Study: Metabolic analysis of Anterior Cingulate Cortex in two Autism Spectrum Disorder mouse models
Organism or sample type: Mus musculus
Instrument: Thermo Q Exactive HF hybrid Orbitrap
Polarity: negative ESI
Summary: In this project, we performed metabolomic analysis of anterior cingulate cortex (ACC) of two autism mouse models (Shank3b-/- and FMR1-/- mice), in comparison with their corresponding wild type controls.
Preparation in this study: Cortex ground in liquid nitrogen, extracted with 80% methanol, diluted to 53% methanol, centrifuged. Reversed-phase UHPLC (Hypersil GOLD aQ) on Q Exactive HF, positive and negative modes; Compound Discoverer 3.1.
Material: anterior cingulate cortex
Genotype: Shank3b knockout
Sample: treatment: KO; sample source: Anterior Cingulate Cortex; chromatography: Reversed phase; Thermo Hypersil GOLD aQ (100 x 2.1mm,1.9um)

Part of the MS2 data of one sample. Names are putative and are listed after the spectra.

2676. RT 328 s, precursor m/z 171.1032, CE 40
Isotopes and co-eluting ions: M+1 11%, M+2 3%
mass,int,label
127.1133,11,C8H15O-
127.8861,4,
140.9004,6,
171.1032,100,precursor
2911. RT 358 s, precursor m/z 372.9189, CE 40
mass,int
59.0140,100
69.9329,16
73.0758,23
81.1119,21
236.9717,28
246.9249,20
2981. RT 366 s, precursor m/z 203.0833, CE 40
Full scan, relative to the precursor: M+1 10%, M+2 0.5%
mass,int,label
59.0140,8,
72.0093,26,C2H2NO2-
74.0250,34,C2H4NO2- glycinate
99.9261,3,
101.9242,2,
116.0509,100,C8H6N- (piece *c1c[nH]c2ccccc12)
116.9287,9,
117.0543,3,
130.0666,3,C9H8N- (piece *Cc1c[nH]c2ccccc12)
140.9309,3,
141.9289,11,
142.0666,31,C10H8N-
142.9252,11,
159.0933,22,C10H11N2-
159.9396,5,
160.8934,3,
160.9359,4,
186.0568,4,C11H8NO2-
203.0834,68,precursor
3105. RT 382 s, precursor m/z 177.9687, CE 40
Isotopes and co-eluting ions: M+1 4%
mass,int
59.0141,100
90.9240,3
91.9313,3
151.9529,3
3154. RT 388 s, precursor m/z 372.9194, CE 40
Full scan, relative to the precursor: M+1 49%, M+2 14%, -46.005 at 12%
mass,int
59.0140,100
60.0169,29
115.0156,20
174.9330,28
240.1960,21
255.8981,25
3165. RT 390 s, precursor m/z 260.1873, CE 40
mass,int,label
59.0140,76,C2H3O2-
65.0777,22,
237.9762,24,
260.1871,100,precursor
3218. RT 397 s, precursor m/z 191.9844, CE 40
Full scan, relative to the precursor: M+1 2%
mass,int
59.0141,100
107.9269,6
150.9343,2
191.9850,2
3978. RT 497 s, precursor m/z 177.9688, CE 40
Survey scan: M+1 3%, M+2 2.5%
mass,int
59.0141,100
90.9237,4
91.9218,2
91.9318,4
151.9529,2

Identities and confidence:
2676 (171.1032): Ion formula C9H15O3-; adduct and structure open.
2911 (372.9189): Not annotated.
2981 (203.0833): [M-H]-, C11H12N2O2, NC(Cc1c[nH]c2ccccc12)C(=O)O, Tryptophan [level 2]
3105 (177.9687): No annotation.
3154 (372.9194): No annotation.
3165 (260.1873): Ion formula C13H26NO4-; adduct and structure open.
3218 (191.9844): No confident match or formula.
3978 (177.9688): No annotation.
